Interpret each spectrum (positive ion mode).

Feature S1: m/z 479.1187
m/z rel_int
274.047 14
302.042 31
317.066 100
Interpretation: Composition C22H23O12+; not identified further. Likely class: Flavonoids. Energy setting: 27.5.

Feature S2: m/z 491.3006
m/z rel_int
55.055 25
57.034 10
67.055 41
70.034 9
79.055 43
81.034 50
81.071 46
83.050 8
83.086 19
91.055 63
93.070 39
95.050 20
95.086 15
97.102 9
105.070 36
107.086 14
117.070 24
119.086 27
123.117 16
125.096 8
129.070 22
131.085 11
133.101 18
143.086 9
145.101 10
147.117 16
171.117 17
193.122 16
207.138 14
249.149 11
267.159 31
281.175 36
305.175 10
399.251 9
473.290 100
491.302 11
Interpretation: Main product ions: 473.290 C28H41O6+, 91.055 C7H7+, 81.071 C6H9+, 81.034 C5H5O+, 79.055 C6H7+, 67.055 C5H7+. Composition C28H43O7+; not identified further. Energy setting: 27.5.

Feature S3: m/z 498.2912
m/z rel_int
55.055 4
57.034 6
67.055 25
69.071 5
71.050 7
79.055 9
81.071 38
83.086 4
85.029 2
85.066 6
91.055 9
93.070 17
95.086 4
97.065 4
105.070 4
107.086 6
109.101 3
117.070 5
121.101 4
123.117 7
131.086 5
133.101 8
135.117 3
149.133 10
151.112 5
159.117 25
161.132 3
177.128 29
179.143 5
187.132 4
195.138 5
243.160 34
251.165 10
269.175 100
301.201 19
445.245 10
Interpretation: C22H44NO11+; most likely C22H40O11 as [M+NH4]+. No structure assigned. Energy setting: 27.5.

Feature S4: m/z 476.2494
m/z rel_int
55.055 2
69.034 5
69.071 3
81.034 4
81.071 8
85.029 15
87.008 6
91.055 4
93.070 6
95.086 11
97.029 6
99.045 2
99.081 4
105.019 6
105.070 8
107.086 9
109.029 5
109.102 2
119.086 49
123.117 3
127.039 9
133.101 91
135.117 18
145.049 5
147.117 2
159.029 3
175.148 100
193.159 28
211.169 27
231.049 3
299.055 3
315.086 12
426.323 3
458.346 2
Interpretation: C22H38NO10+; most likely C22H34O10 as [M+NH4]+. No structure assigned. Energy setting: 27.5.

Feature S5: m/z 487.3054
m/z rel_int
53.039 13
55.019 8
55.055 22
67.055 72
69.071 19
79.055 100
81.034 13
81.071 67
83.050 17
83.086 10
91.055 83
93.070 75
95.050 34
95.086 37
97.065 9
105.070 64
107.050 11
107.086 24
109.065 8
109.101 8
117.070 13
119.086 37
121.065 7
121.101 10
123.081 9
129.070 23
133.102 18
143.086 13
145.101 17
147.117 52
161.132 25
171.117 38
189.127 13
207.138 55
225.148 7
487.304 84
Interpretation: Composition C29H43O6+; not identified further. Energy setting: 27.5.

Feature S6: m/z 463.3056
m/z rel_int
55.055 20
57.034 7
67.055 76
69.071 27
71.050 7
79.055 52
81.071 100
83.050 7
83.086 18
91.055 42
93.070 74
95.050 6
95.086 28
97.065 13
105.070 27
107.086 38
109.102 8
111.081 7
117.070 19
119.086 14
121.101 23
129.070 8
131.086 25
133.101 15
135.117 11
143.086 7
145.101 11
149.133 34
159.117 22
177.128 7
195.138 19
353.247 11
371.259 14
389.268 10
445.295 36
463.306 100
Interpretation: Composition C27H43O6+; not identified further. Energy setting: 27.5.

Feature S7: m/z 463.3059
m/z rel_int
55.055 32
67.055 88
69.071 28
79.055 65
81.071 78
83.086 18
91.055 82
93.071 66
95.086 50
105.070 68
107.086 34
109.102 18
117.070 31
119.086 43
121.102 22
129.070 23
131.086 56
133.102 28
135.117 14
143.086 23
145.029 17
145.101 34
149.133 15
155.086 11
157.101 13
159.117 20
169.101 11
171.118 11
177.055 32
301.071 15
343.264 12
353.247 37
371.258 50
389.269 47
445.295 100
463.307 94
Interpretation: Main product ions: 445.295 C27H41O5+, 91.055 C7H7+, 81.071 C6H9+, 67.055 C5H7+. Composition C27H43O6+; not identified further. Energy setting: 27.5.

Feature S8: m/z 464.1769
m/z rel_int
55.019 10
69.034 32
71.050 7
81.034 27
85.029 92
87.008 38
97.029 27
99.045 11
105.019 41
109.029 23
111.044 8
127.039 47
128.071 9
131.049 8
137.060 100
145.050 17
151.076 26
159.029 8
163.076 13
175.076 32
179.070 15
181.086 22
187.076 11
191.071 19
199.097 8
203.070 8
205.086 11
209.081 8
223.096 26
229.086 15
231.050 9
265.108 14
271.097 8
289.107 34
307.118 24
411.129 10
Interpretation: C19H30NO12+; most likely C19H26O12 as [M+NH4]+. No structure assigned. Energy setting: 27.5.

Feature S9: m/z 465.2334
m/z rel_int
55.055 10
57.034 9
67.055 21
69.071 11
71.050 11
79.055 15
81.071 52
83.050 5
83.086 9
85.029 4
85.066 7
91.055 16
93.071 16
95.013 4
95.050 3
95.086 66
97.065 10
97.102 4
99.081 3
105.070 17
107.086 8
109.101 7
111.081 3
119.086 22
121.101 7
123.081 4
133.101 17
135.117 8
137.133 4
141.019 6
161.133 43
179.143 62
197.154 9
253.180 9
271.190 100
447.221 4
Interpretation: Best ion formula, uncertain: C21H37O11+. Energy setting: 27.5.

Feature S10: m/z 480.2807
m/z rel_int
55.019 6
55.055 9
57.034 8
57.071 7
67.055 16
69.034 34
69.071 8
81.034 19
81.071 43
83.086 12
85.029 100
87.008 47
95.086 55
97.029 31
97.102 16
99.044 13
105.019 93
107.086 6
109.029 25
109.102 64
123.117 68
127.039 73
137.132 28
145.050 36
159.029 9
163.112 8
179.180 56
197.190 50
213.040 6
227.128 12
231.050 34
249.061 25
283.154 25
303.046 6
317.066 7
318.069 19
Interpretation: Peaks explained: 127.039 C6H7O3+, 123.117 C9H15+, 105.019 C3H5O4+, 85.029 C4H5O2+. C22H42NO10+; most likely C22H38O10 as [M+NH4]+. No structure assigned. Energy setting: 27.5.

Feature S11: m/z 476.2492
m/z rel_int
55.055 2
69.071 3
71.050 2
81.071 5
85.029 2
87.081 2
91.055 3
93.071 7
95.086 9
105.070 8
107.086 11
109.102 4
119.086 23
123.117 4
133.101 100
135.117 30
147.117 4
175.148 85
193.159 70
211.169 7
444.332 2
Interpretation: Assigned ions: 175.148 C13H19+, 133.101 C10H13+. C22H38NO10+; most likely C22H34O10 as [M+NH4]+. No structure assigned. Energy setting: 27.5.
Candidates for C22H34O10 [M+NH4]+, with the chance of each: CC1=CC(=O)CC(C)(C)C1CCC(C)OC1OC(COC(=O)CC(=O)O)C(O)C(O)C1O: 0.26; not listed: 0.74

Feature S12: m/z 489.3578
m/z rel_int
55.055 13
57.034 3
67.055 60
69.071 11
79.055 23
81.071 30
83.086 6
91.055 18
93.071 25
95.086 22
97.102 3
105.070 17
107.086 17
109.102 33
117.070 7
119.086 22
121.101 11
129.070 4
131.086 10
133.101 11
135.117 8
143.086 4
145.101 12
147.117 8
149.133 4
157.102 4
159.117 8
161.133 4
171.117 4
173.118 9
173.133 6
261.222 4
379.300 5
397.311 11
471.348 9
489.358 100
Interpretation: Composition C30H49O5+; not identified further. Energy setting: 27.5.

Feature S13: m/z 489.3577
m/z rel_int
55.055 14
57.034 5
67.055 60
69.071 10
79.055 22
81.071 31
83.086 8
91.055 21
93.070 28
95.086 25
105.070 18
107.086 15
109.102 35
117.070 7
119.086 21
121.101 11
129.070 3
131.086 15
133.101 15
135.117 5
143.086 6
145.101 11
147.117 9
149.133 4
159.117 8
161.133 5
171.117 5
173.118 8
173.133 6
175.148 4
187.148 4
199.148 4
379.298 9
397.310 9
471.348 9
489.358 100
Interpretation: Composition C30H49O5+; not identified further. Energy setting: 27.5.

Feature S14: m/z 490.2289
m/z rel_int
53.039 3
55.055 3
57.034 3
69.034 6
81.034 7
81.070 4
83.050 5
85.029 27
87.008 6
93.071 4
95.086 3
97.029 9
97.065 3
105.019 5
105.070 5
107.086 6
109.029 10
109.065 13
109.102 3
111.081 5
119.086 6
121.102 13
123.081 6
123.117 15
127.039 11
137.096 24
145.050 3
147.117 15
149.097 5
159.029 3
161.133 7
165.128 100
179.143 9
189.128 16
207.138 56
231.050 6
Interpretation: C22H36NO11+; most likely C22H32O11 as [M+NH4]+. No structure assigned. Energy setting: 27.5.

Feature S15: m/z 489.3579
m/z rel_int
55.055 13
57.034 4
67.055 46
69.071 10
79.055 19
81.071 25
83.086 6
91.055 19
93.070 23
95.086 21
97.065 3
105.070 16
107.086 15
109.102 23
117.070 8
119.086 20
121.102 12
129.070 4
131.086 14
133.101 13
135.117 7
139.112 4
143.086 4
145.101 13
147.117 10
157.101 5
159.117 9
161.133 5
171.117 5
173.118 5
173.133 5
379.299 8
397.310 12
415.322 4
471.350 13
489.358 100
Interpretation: Fragment formulas: 81.071 C6H9+, 67.055 C5H7+. Composition C30H49O5+; not identified further. Energy setting: 27.5.

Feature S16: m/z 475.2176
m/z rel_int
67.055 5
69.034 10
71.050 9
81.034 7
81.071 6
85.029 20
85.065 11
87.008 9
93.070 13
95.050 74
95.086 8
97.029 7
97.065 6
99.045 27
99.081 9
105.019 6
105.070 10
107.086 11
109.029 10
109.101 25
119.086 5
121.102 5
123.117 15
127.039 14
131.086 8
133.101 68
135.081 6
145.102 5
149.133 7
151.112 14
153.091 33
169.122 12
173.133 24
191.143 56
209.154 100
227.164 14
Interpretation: Assigned ions: 209.154 C13H21O2+, 95.050 C6H7O+. Composition C22H35O11+; not identified further. Energy setting: 27.5.

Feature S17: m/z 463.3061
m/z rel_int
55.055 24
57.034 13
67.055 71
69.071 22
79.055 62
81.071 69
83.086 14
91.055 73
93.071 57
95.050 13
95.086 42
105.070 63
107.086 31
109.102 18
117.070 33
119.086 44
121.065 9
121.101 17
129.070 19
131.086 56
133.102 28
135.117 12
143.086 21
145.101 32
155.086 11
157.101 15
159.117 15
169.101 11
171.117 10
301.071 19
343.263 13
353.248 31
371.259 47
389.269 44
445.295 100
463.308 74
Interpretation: Composition C27H43O6+; not identified further. Energy setting: 27.5.

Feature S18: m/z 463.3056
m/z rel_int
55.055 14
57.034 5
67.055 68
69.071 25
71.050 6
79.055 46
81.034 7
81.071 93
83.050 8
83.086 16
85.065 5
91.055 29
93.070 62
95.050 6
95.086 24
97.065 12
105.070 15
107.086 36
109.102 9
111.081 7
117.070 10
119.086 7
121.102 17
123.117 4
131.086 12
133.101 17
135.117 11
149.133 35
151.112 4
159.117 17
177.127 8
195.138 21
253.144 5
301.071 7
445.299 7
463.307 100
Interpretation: Composition C27H43O6+; not identified further. Energy setting: 27.5.

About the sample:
Species named by the depositors: Robinia pseudoacacia
Instrument: Q Exactive
Project: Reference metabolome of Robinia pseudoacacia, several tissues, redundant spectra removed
